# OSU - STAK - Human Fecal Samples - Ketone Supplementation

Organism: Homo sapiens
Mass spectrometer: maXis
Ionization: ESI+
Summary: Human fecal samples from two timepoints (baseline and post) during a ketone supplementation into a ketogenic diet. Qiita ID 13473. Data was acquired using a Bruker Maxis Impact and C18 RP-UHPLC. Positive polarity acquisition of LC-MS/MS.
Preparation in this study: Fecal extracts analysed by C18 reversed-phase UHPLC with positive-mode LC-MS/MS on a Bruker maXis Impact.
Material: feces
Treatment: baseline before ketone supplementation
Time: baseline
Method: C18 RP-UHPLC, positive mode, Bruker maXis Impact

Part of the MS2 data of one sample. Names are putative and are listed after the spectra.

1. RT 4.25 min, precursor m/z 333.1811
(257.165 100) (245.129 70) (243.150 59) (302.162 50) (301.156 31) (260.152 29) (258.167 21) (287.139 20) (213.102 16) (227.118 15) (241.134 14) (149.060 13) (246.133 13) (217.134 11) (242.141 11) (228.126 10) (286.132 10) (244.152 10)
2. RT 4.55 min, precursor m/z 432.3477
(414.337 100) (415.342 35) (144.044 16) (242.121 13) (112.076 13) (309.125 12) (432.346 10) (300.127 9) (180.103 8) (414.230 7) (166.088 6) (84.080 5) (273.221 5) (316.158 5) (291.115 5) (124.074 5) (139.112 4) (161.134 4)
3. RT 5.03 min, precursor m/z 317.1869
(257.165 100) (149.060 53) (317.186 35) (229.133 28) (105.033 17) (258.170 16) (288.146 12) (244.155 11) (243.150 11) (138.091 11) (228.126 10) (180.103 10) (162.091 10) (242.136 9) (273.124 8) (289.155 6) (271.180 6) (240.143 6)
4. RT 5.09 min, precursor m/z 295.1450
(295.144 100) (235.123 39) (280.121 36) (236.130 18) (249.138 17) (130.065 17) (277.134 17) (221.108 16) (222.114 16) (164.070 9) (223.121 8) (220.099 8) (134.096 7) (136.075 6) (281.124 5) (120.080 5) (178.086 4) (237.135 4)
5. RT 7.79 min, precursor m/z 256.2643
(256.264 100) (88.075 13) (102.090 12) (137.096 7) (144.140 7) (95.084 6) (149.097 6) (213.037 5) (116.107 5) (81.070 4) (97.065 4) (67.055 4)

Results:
1 (333.1811): Likely formula C18H24N2O4 ([M+H]+, ion C18H25N2O4+).
Assigned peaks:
  m/z 149.060 C9H9O2+ loss of C9H16N2O2
  m/z 213.102 C13H13N2O+ loss of C5H12O3
  m/z 217.134 C13H17N2O+ loss of C5H8O3
  m/z 227.118 C14H15N2O+ loss of C4H10O3
  m/z 228.126 C14H16N2O+•
  m/z 241.134 C15H17N2O+ loss of C3H8O3
  m/z 242.141 C15H18N2O+•
  m/z 243.150 C15H19N2O+ loss of C3H6O3
  m/z 245.129 C14H17N2O2+ loss of C4H8O2
  m/z 257.165 C16H21N2O+ loss of C2H4O3
  m/z 260.152 C15H20N2O2+•
  m/z 286.132 C16H18N2O3+•
  m/z 287.139 C16H19N2O3+ loss of C2H6O
  m/z 301.156 C17H21N2O3+ loss of CH4O
  m/z 302.162 C17H22N2O3+•
2 (432.3477): Ion formula C27H46NO3+; adduct and structure open.
Assigned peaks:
  m/z 112.076 C6H10NO+
  m/z 139.112 C9H15O+
  m/z 144.044 C9H6NO+
  m/z 273.221 C19H29O+ loss of C8H17NO2
  m/z 414.337 C27H44NO2+ loss of H2O
  m/z 432.346 C27H46NO3+ precursor
3 (317.1869): Likely formula C18H24N2O3 ([M+H]+, ion C18H25N2O3+).
Assigned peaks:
  m/z 105.033 C7H5O+
  m/z 138.091 C8H12NO+ loss of C10H13NO2
  m/z 149.060 C9H9O2+ loss of C9H16N2O
  m/z 162.091 C10H12NO+ loss of C8H13NO2
  m/z 228.126 C14H16N2O+•
  m/z 229.133 C14H17N2O+ loss of C4H8O2
  m/z 243.150 C15H19N2O+ loss of C3H6O2
  m/z 257.165 C16H21N2O+ loss of C2H4O2
  m/z 271.180 C17H23N2O+ loss of CH2O2
  m/z 273.124 C15H17N2O3+ loss of C3H8
  m/z 288.146 C16H20N2O3+•
  m/z 289.155 C16H21N2O3+ loss of C2H4
  m/z 317.186 C18H25N2O3+ precursor
Possible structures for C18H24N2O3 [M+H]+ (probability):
  CCC1=C(CC)C(=Cc2[nH]c(C(=O)O)c(CC)c2CC)NC1=O, p=0.04
  CCC1=C(C)C(=O)NC1=Cc1[nH]c(C)c(C)c1CCC(=O)OC, p=0.03
  CCC1=C(CC)C(=Cc2[nH]c(C)c(CCC(=O)O)c2C)NC1=O (in silico), p=0.03
  something else, p=0.90
4 (295.1450): Ion formula C18H19N2O2+; adduct and structure open.
Assigned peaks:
  m/z 130.065 C9H8N+ loss of C9H11NO2
  m/z 134.096 C9H12N+ loss of C9H7NO2
  m/z 136.075 C8H10NO+ loss of C10H9NO
  m/z 164.070 C9H10NO2+ loss of C9H9N
  m/z 178.086 C10H12NO2+ loss of C8H7N
  m/z 220.099 C15H12N2+•
  m/z 221.108 C15H13N2+ loss of C3H6O2
  m/z 222.114 C15H14N2+•
  m/z 235.123 C16H15N2+ loss of C2H4O2
  m/z 236.130 C16H16N2+•
  m/z 249.138 C17H17N2+ loss of CH2O2
  m/z 277.134 C18H17N2O+ loss of H2O
  m/z 280.121 C17H16N2O2+•
  m/z 295.144 C18H19N2O2+ precursor
5 (256.2643): Likely formula C16H33NO ([M+H]+, ion C16H34NO+).
Assigned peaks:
  m/z 67.055 C5H7+ loss of C11H27NO
  m/z 81.070 C6H9+ loss of C10H25NO
  m/z 88.075 C4H10NO+ loss of C12H24
  m/z 97.065 C6H9O+ loss of C10H25N
  m/z 102.090 C5H12NO+ loss of C11H22
  m/z 116.107 C6H14NO+ loss of C10H20
  m/z 256.264 C16H34NO+ precursor
Possible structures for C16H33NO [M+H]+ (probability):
  Palmitamide, CCCCCCCCCCCCCCCC(N)=O, p=0.29
  something else, p=0.71
